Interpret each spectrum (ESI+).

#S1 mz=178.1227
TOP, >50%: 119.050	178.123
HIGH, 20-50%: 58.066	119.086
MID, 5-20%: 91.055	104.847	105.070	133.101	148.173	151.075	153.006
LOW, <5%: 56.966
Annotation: The ion is C11H16NO+. Estimated probability 1.00. It comes off at 138 s.
Possible structures for C11H16NO [M]+ (probability): (3-formylphenyl)methyl-trimethylazanium, C[N+](C)(C)Cc1cccc(C=O)c1 0.08; (2-formylphenyl)methyl-trimethylazanium, C[N+](C)(C)Cc1ccccc1C=O 0.05; none of these 0.87

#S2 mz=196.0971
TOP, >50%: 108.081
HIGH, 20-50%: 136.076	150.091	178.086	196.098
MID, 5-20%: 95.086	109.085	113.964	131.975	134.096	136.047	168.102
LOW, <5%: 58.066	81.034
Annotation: Fragments: 178.086 C10H12NO2+, 168.102 C9H14NO2+, 150.091 C9H12NO+, 136.076 C8H10NO+, 134.096 C9H12N+, 108.081 C7H10N+. The ion is C10H14NO3+. Estimated probability 1.00. It comes off at 220 s.

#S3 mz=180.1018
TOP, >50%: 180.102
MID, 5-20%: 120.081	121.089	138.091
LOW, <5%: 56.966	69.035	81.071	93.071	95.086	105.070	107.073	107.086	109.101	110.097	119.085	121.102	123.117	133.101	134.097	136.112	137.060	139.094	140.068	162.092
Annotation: Peaks explained: 162.092 C10H12NO+, 138.091 C8H12NO+, 120.081 C8H10N+. The ion is C10H14NO2+. Estimated probability 0.99. It comes off at 250 s.

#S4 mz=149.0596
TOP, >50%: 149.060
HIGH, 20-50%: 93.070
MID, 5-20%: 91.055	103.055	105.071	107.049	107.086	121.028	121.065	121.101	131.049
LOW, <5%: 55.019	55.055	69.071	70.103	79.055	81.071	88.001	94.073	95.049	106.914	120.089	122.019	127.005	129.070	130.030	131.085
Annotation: The ion is C9H9O2+. Estimated probability 1.00. It comes off at 255 s.

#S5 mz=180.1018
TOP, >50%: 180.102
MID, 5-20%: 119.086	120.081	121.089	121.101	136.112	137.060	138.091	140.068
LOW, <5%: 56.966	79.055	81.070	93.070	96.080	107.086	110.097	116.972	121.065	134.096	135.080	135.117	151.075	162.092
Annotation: The ion is C10H14NO2+. Estimated probability 0.99. It comes off at 281 s.

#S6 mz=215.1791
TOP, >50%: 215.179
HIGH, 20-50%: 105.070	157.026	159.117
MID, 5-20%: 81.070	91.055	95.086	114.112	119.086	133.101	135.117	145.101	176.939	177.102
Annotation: The ion is C16H23+. Estimated probability 1.00. It comes off at 294 s.
Possible structures for C16H24O [M+H-H2O]+ (probability): 1-(2,6,6-Trimethyl-2-cyclohexen-1-yl)-1,6-heptadien-3-one, C=CCCC(=O)C=CC1C(C)=CCCC1(C)C 0.13; none of these 0.87

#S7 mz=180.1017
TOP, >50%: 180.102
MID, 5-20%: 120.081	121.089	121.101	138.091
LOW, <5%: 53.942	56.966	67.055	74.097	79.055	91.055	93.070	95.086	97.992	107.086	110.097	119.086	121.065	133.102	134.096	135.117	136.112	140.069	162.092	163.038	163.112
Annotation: Peaks explained: 162.092 C10H12NO+, 138.091 C8H12NO+, 121.101 C9H13+, 120.081 C8H10N+. The ion is C10H14NO2+. Estimated probability 0.99. It comes off at 311 s.

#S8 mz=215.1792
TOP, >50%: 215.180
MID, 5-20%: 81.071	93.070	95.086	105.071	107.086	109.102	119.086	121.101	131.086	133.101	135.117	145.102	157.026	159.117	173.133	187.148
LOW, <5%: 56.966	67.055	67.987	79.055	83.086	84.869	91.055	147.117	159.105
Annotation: The ion is C16H23+. Estimated probability 1.00. It comes off at 324 s.

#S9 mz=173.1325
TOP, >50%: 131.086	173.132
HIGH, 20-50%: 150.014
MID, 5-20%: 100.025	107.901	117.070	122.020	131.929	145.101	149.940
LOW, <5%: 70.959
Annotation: Peaks explained: 145.101 C11H13+, 131.086 C10H11+, 117.070 C9H9+. The ion is C13H17+. Estimated probability 1.00. It comes off at 338 s.
Possible structures (probability): 1,4,4-trimethyl-2,3-dihydronaphthalen-1-ol, CC1(C)CCC(C)(O)c2ccccc21 as [M+H-H2O]+ 0.17; 1,1,6-Trimethyl-1,2-dihydronaphthalene, Cc1ccc2c(c1)C=CCC2(C)C as [M+H]+ 0.06; 2-(5,6,7,8-tetrahydronaphthalen-2-yl)propan-2-ol, CC(C)(O)c1ccc2c(c1)CCCC2 as [M+H-H2O]+ 0.05; none of these 0.72

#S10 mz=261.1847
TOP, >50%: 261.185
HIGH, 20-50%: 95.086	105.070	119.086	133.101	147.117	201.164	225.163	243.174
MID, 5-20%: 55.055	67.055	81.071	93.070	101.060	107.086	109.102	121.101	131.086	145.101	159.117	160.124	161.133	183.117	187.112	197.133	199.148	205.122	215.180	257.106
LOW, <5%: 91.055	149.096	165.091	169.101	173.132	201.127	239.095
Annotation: The ion is C17H25O2+. Estimated probability 1.00. It comes off at 344 s.

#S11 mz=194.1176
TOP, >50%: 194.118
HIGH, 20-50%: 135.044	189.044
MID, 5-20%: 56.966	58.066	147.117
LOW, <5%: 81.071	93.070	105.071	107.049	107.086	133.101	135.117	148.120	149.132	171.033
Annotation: The ion is C11H16NO2+. Estimated probability 1.00. It comes off at 350 s.
Possible structures for C11H16NO2 [M]+ (probability): (4-carboxyphenyl)methyl-trimethylazanium, C[N+](C)(C)Cc1ccc(C(=O)O)cc1 0.17; (3-carboxyphenyl)methyl-trimethylazanium, C[N+](C)(C)Cc1cccc(C(=O)O)c1 0.13; none of these 0.70

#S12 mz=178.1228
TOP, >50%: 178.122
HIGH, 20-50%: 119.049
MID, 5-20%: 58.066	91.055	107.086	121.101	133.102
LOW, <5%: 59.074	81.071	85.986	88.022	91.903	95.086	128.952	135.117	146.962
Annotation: Fragment formulas: 133.102 C10H13+, 119.049 C8H7O+, 58.066 C3H8N+. The ion is C11H16NO+. Estimated probability 1.00. It comes off at 356 s.
Possible structures for C11H16NO [M]+ (probability): (2-formylphenyl)methyl-trimethylazanium, C[N+](C)(C)Cc1ccccc1C=O 0.16; trimethyl(phenacyl)azanium, C[N+](C)(C)CC(=O)c1ccccc1 0.09; (3-formylphenyl)methyl-trimethylazanium, C[N+](C)(C)Cc1cccc(C=O)c1 0.06; none of these 0.69

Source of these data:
Organism or sample type: Rattus norvegicus
Acquired on: Q Exactive
Time: time point 2
Method: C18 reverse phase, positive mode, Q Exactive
Strain: Sprague Dawley
Latitude and longitude as deposited: 42.06 N, 87.67 W
Extract: methanol-water methanol-water (1:1)
Material: feces
Treatment: prebiotic diet (GOS and polydextrose)
Dataset: ONR Primary - Stool and Plasma
